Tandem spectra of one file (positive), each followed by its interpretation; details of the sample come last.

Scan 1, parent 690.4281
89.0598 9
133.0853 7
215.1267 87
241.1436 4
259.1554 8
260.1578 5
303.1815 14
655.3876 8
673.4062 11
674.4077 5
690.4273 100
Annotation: Main product ions: 655.3876 C31H59O14+, 215.1267 C11H19O4+, 133.0853 C6H13O3+, 89.0598 C4H9O2+. Likely formula C31H60O15 ([M+NH4]+, ion C31H64NO15+). Observed at 3.9 min.
Possible structures for C31H60O15 [M+NH4]+ (probability): O=C(O)CCCCCCCC(=O)OCCOCCOCCOCCOCCOCCOCCOCCOCCOCCOCCO (in silico) 0.19 | none of these 0.81

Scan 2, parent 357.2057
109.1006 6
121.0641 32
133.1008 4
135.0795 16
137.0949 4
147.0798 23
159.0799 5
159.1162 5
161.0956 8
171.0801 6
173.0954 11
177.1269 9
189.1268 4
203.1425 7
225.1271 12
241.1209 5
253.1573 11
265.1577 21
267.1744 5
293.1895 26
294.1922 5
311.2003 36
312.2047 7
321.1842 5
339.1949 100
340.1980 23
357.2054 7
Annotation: Fragments: 339.1949 C22H27O3+, 311.2003 C21H27O2+, 293.1895 C21H25O+, 265.1577 C19H21O+, 147.0798 C10H11O+, 121.0641 C8H9O+. Composition C22H29O4+; not identified further. Observed at 4.1 min.

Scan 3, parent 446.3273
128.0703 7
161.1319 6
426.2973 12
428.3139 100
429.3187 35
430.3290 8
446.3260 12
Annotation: Main product ions: 428.3139 C27H42NO3+, 161.1319 C12H17+, 128.0703 C6H10NO2+. Composition C27H44NO4+; not identified further. Observed at 3.9 min.

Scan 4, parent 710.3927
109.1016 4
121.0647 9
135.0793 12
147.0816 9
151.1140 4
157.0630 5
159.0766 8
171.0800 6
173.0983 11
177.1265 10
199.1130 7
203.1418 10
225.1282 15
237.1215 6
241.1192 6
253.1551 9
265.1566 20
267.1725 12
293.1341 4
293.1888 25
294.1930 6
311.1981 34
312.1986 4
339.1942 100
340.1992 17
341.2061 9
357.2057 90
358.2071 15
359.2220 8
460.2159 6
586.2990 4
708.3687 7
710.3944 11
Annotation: Unknown. Observed at 4.1 min.

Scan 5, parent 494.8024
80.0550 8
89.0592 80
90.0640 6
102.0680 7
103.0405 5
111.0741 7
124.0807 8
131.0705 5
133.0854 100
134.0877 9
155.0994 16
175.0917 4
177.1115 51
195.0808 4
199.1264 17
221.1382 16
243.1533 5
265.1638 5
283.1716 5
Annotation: Unassigned. Observed at 3.5 min.

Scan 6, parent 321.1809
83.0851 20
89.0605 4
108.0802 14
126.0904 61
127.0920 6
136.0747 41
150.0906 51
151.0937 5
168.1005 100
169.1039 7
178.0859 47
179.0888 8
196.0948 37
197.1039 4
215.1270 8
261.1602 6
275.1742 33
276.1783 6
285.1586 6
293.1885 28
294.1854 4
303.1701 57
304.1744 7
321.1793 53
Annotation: Fragment formulas: 168.1005 C9H14NO2+, 126.0904 C7H12NO+. Composition C17H25N2O4+; not identified further. Observed at 3.5 min.

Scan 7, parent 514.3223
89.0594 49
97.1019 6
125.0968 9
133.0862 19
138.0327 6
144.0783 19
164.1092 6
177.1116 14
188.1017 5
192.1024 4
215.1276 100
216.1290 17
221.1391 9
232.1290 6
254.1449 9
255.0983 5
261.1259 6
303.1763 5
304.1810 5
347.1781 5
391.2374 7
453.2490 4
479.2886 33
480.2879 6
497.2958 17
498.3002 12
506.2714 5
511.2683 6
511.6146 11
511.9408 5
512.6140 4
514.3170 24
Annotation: Main product ions: 497.2958 C23H45O11+, 261.1259 C19H17O+, 215.1276 C11H19O4+, 177.1116 C8H17O4+, 133.0862 C6H13O3+, 89.0594 C4H9O2+. Likely formula C23H44O11 ([M+NH4]+, ion C23H48NO11+). Observed at 3.8 min.
Possible structures for C23H44O11 [M+NH4]+ (probability): O=C(O)CCCCCCCC(=O)OCCOCCOCCOCCOCCOCCOCCO (in silico) 0.20 | none of these 0.80

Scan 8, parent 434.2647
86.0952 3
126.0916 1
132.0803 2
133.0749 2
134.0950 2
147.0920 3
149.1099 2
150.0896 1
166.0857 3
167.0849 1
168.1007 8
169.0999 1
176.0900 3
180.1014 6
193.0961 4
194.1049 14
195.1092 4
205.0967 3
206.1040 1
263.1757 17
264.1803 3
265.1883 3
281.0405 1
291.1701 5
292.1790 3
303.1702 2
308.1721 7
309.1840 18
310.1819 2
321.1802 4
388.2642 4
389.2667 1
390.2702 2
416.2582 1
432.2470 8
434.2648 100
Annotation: Fragments: 309.1840 C21H25O2+, 263.1757 C15H23N2O2+, 168.1007 C9H14NO2+. Composition C23H36N3O5+; not identified further. Observed at 3.5 min.

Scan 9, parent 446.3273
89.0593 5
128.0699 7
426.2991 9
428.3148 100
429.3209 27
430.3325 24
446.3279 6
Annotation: Main product ions: 428.3148 C27H42NO3+, 128.0699 C6H10NO2+. Composition C27H44NO4+; not identified further. Observed at 3.9 min.

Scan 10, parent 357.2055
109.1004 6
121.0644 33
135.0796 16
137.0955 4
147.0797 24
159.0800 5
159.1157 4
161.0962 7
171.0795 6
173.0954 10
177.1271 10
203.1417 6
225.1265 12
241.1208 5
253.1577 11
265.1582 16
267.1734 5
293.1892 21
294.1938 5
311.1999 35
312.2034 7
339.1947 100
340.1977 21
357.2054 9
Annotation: Fragment formulas: 339.1947 C22H27O3+, 311.1999 C21H27O2+. Composition C22H29O4+; not identified further. Class: Steroids and steroid derivatives. Observed at 4.1 min.

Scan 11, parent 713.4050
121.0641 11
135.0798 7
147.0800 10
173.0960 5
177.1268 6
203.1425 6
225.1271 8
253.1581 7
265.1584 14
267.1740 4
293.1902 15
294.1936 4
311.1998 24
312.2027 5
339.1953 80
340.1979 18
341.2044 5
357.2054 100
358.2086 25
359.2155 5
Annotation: Peaks explained: 357.2054 C22H29O4+, 339.1953 C22H27O3+, 311.1998 C21H27O2+. Composition C44H57O8+; not identified further. Class: Steroids and steroid derivatives. Observed at 4.1 min.

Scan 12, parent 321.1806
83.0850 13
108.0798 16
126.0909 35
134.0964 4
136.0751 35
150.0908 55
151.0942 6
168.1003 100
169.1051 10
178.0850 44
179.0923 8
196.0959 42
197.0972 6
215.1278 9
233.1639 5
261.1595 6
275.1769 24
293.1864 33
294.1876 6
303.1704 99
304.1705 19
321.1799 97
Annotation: Main product ions: 303.1704 C17H23N2O3+, 196.0959 C10H14NO3+, 178.0850 C10H12NO2+, 168.1003 C9H14NO2+, 150.0908 C9H12NO+, 126.0909 C7H12NO+. Composition C17H25N2O4+; not identified further. Observed at 3.5 min.

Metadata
Source: Homo sapiens
Instrument: maXis impact HD
Run details: method: reverse-phase C18 LC-MS, maXis Impact HD qTOF; material: stool (fecal swab); extract: 90% ethanol-water
Study: American Gut Phase 1 - Metabolomics
